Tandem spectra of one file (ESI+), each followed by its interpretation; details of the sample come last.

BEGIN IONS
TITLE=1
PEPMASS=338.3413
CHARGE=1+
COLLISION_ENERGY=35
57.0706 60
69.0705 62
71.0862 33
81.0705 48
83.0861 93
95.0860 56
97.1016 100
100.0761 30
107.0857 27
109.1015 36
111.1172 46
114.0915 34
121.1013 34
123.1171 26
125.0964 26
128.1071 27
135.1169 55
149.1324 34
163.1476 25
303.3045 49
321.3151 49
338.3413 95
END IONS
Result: Composition C22H44NO+; not identified further. Class: Fatty Acyls. Observed at 0.6 min.
Peaks: 338.3413: precursor | 321.3151: C22H41O+ loss of NH3 | 303.3045: C22H39+ loss of H2O + NH3 | 163.1476: C12H19+ | 149.1324: C11H17+ | 135.1169: C10H15+ | 128.1071: C7H14NO+ | 125.0964: C8H13O+ | 123.1171: C9H15+ | 121.1013: C9H13+ | 114.0915: C6H12NO+ | 111.1172: C8H15+ | 109.1015: C8H13+ | 107.0857: C8H11+ | 100.0761: C5H10NO+ | 97.1016: C7H13+ | 95.0860: C7H11+ | 83.0861: C6H11+ | 81.0705: C6H9+ | 71.0862: C5H11+ | 69.0705: C5H9+ | 57.0706: C4H9+

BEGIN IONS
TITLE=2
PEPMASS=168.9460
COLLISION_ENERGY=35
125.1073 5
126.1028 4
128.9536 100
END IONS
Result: No annotation. Observed at 0.6 min.

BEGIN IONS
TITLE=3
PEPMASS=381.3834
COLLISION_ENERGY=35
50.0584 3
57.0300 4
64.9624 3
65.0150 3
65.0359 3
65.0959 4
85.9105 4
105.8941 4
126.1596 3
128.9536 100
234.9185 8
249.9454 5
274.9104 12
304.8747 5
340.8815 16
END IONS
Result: Unassigned. Observed at 0.6 min.

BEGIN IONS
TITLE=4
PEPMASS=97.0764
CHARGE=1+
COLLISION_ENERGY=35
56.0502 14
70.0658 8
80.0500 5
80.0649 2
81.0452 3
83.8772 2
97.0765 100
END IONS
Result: Composition C5H9N2+; not identified further. Observed at 0.7 min.
Peaks: 97.0765: precursor | 81.0452: C4H5N2+ loss of CH4 | 80.0500: C5H6N+ loss of NH3 | 70.0658: C4H8N+ loss of HCN | 56.0502: C3H6N+ loss of C2H3N

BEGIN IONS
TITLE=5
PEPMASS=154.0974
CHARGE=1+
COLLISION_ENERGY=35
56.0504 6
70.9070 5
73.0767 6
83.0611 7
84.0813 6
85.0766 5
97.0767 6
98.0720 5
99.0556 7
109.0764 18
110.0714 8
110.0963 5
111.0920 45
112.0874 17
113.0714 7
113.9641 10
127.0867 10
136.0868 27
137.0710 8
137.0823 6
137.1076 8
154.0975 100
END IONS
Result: C7H12N3O+; most likely C7H11N3O as [M+H]+. No structure assigned. Observed at 0.7 min.
Peaks: 154.0975: precursor | 137.0710: C7H9N2O+ loss of NH3 | 136.0868: C7H10N3+ loss of H2O | 127.0867: C6H11N2O+ loss of HCN | 113.0714: C5H9N2O+ loss of C2H3N | 112.0874: C5H10N3+ loss of C2H2O | 111.0920: C6H11N2+ loss of HNCO | 110.0714: C5H8N3+ loss of C2H4O | 109.0764: C6H9N2+ loss of CH3NO | 99.0556: C4H7N2O+ loss of C3H5N | 98.0720: C4H8N3+ loss of C3H4O | 97.0767: C5H9N2+ loss of C2H3NO | 85.0766: C4H9N2+ loss of C3H3NO | 84.0813: C5H10N+ loss of C2H2N2O | 83.0611: C4H7N2+ loss of C3H5NO | 73.0767: C3H9N2+ loss of C4H3NO | 56.0504: C3H6N+ loss of C4H6N2O

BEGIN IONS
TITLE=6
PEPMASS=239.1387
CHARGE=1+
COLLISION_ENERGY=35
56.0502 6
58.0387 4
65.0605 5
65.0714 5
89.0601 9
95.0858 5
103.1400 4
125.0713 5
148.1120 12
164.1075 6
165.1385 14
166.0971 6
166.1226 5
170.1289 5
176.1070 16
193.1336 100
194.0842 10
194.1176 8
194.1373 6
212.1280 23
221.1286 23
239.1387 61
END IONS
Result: No confident match or formula. Observed at 0.7 min.

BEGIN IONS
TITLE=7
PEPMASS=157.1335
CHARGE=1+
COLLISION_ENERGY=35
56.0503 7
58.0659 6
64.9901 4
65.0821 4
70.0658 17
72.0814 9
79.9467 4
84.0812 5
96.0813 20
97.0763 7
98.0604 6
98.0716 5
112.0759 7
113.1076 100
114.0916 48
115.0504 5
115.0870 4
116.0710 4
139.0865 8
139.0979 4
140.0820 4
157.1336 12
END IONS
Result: Composition C8H17N2O+; not identified further. Observed at 0.7 min.
Peaks: 157.1336: precursor | 115.0870: C5H11N2O+ loss of C3H6 | 114.0916: C6H12NO+ loss of C2H5N | 113.1076: C6H13N2+ loss of C2H4O | 112.0759: C6H10NO+ loss of C2H7N | 98.0604: C5H8NO+ loss of C3H9N | 97.0763: C5H9N2+ loss of C3H8O | 96.0813: C6H10N+ loss of C2H7NO | 84.0812: C5H10N+ loss of C3H7NO | 72.0814: C4H10N+ loss of C4H7NO | 70.0658: C4H8N+ loss of C4H9NO | 58.0659: C3H8N+ loss of C5H9NO | 56.0503: C3H6N+

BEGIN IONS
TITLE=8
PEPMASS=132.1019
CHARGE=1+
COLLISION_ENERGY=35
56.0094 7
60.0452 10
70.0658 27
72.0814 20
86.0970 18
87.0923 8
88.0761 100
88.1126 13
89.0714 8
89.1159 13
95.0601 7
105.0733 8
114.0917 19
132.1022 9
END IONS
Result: C6H14NO2+; most likely C6H13NO2 as [M+H]+. No structure assigned. Observed at 0.7 min.
Candidates for C6H13NO2 [M+H]+, with the chance of each: 4-(2-Hydroxyethyl)morpholine, OCCN1CCOCC1 (0.17) | other (0.83)
Peaks: 132.1022: precursor | 114.0917: C6H12NO+ loss of H2O | 88.1126: C5H14N+ loss of CO2 | 88.0761: C4H10NO+ loss of C2H4O | 86.0970: C5H12N+ loss of CH2O2 | 72.0814: C4H10N+ loss of C2H4O2 | 70.0658: C4H8N+ loss of C2H6O2 | 60.0452: C2H6NO+ loss of C4H8O

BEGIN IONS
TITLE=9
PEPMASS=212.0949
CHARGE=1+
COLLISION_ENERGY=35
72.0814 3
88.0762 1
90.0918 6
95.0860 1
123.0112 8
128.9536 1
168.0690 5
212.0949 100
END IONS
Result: Composition C7H18NO4S+; not identified further. Class: Organic sulfonic acids and derivatives. Observed at 0.7 min.
Peaks: 212.0949: precursor | 168.0690: C5H14NO3S+ loss of C2H4O | 123.0112: C3H7O3S+ loss of C4H11NO | 95.0860: C7H11+ | 90.0918: C4H12NO+ | 88.0762: C4H10NO+ | 72.0814: C4H10N+

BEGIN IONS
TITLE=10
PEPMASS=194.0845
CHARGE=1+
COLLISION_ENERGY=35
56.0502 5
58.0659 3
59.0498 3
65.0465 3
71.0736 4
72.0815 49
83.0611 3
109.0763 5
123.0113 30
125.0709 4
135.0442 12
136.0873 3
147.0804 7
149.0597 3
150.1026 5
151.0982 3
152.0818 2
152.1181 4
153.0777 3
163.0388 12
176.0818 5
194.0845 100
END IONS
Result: Composition C7H16NO3S+; not identified further. This ion alone may not settle the call. Observed at 0.8 min.
Peaks: 194.0845: precursor | 123.0113: C3H7O3S+ loss of C4H9N | 72.0815: C4H10N+ | 59.0498: C3H7O+ | 58.0659: C3H8N+ | 56.0502: C3H6N+

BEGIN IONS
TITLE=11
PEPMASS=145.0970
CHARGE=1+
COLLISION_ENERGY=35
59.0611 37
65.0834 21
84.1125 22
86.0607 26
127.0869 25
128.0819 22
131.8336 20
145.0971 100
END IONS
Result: Composition C6H13N2O2+; not identified further. Observed at 0.8 min.
Candidates for C6H12N2O2 [M+H]+, with the chance of each: 2,4,5-trimethyl-1H-imidazole-4,5-diol, CC1=NC(C)(O)C(C)(O)N1 (0.14) | N'-(2-hydroxy-4-oxobutyl)ethanimidamide, CC(N)=NCC(O)CC=O (0.04) | other (0.82)
Peaks: 145.0971: precursor | 127.0869: C6H11N2O+ loss of H2O | 86.0607: C4H8NO+ loss of C2H5NO | 59.0611: C2H7N2+ loss of C4H6O2

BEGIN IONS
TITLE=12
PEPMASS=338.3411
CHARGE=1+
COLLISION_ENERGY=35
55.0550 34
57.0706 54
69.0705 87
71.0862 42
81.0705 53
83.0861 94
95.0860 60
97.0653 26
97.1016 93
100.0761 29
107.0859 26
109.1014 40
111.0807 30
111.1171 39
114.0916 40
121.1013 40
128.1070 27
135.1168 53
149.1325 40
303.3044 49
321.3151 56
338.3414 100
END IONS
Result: Composition C22H44NO+; not identified further. Class: Fatty Acyls. May be an in-source fragment. Observed at 0.8 min.
Peaks: 338.3414: precursor | 321.3151: C22H41O+ loss of NH3 | 303.3044: C22H39+ loss of H2O + NH3 | 149.1325: C11H17+ | 135.1168: C10H15+ | 128.1070: C7H14NO+ | 121.1013: C9H13+ | 114.0916: C6H12NO+ | 111.1171: C8H15+ | 111.0807: C7H11O+ | 109.1014: C8H13+ | 107.0859: C8H11+ | 100.0761: C5H10NO+ | 97.1016: C7H13+ | 97.0653: C6H9O+ | 95.0860: C7H11+ | 83.0861: C6H11+ | 81.0705: C6H9+ | 71.0862: C5H11+ | 69.0705: C5H9+ | 57.0706: C4H9+ | 55.0550: C4H7+

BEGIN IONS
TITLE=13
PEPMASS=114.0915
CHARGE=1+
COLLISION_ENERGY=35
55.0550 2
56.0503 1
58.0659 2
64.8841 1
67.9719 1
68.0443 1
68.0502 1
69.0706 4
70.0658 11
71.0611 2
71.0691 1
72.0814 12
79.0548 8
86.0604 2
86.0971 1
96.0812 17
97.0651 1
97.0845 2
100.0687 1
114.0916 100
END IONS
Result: Composition C6H12NO+; not identified further. Observed at 0.8 min.
Peaks: 114.0916: precursor | 97.0651: C6H9O+ loss of NH3 | 96.0812: C6H10N+ loss of H2O | 86.0971: C5H12N+ loss of CO | 86.0604: C4H8NO+ loss of C2H4 | 79.0548: C6H7+ loss of H2O + NH3 | 72.0814: C4H10N+ loss of C2H2O | 70.0658: C4H8N+ loss of C2H4O | 69.0706: C5H9+ loss of CH3NO | 68.0502: C4H6N+ loss of C2H6O | 58.0659: C3H8N+ loss of C3H4O | 56.0503: C3H6N+ loss of C3H6O | 55.0550: C4H7+ loss of C2H5NO

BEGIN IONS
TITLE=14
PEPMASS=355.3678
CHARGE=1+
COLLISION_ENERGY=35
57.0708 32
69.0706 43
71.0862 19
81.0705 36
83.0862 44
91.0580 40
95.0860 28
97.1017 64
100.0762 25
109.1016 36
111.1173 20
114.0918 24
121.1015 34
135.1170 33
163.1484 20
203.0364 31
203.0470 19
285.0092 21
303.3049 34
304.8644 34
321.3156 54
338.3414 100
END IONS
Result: Composition C22H47N2O+; not identified further. Observed at 0.8 min.
Peaks: 338.3414: C22H44NO+ loss of NH3 | 163.1484: C12H19+ | 135.1170: C10H15+ | 121.1015: C9H13+ | 114.0918: C6H12NO+ | 111.1173: C8H15+ | 109.1016: C8H13+ | 100.0762: C5H10NO+ | 97.1017: C7H13+ | 95.0860: C7H11+ | 83.0862: C6H11+ | 81.0705: C6H9+ | 71.0862: C5H11+ | 69.0706: C5H9+ | 57.0708: C4H9+

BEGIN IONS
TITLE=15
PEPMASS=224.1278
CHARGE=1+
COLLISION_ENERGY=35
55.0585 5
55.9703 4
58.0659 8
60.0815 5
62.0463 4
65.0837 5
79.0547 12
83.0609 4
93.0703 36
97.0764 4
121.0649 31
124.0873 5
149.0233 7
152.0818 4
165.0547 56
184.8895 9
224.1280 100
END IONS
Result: Composition C12H18NO3+; not identified further. Observed at 0.8 min.
Candidates for C12H18NO3 [M]+, with the chance of each: tyrosine betaine, C[N+](C)(C)C(Cc1ccc(O)cc1)C(=O)O (0.10) | C[N+](C)(C)CC(OC(=O)O)c1ccccc1 (in silico) (0.05) | other (0.85)
Peaks: 224.1280: precursor | 165.0547: C9H9O3+ loss of C3H9N | 121.0649: C8H9O+ | 93.0703: C7H9+ | 79.0547: C6H7+ | 60.0815: C3H10N+ | 58.0659: C3H8N+

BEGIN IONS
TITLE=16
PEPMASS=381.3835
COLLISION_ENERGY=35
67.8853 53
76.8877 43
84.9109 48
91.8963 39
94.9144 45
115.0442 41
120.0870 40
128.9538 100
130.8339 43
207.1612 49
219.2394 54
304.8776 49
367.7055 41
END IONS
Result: No confident match or formula. Observed at 0.8 min.

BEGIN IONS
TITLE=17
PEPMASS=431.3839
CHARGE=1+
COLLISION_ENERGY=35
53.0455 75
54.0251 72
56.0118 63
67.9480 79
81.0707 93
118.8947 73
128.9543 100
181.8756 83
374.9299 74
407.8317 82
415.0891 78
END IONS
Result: Unassigned. Observed at 0.8 min.

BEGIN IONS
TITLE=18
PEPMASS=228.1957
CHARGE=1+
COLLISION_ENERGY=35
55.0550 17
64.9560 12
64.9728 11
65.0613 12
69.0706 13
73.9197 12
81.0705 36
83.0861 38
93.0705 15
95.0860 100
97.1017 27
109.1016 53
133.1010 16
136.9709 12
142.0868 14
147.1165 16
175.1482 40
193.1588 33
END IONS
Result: Composition C13H26NO2+; not identified further. Observed at 0.9 min.
Peaks: 193.1588: C13H21O+ loss of H2O + NH3 | 175.1482: C13H19+ loss of 2 H2O + NH3 | 147.1165: C11H15+ loss of C2H11NO2 | 142.0868: C7H12NO2+ loss of C6H14 | 133.1010: C10H13+ loss of C3H13NO2 | 109.1016: C8H13+ | 97.1017: C7H13+ | 95.0860: C7H11+ | 93.0705: C7H9+ | 83.0861: C6H11+ | 81.0705: C6H9+ | 69.0706: C5H9+ | 55.0550: C4H7+

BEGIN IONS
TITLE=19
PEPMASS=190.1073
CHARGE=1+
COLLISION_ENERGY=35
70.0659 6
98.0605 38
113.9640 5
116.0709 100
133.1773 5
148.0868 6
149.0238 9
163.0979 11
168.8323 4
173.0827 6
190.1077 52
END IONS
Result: Composition C8H16NO4+; not identified further. Class: Carboxylic acids and derivatives. Observed at 0.9 min.
Peaks: 190.1077: precursor | 116.0709: C5H10NO2+ loss of C3H6O2 | 98.0605: C5H8NO+ loss of C3H8O3 | 70.0659: C4H8N+

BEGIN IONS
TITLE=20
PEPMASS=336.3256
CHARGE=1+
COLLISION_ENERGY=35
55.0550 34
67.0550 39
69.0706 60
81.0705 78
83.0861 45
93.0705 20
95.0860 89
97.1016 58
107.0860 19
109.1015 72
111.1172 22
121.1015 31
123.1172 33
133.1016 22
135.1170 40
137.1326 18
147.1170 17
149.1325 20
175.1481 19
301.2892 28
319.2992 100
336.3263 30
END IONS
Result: C22H42NO+; most likely C22H41NO as [M+H]+. No structure assigned. Observed at 0.9 min.
Peaks: 336.3263: precursor | 319.2992: C22H39O+ loss of NH3 | 301.2892: C22H37+ loss of H2O + NH3 | 175.1481: C13H19+ | 149.1325: C11H17+ | 147.1170: C11H15+ | 137.1326: C10H17+ | 135.1170: C10H15+ | 133.1016: C10H13+ | 123.1172: C9H15+ | 121.1015: C9H13+ | 111.1172: C8H15+ | 109.1015: C8H13+ | 107.0860: C8H11+ | 97.1016: C7H13+ | 95.0860: C7H11+ | 93.0705: C7H9+ | 83.0861: C6H11+ | 81.0705: C6H9+ | 69.0706: C5H9+ | 67.0550: C5H7+ | 55.0550: C4H7+

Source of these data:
Sample origin: Bacteroides fragilis
Mass spectrometer: Thermo Q-Exactive HF
Material: microbial cells
Strain: ATCC 25285
Treatment: 13C-labelled inulin tracer
Time: 24 h
Method: HILIC-HRMS
Dataset: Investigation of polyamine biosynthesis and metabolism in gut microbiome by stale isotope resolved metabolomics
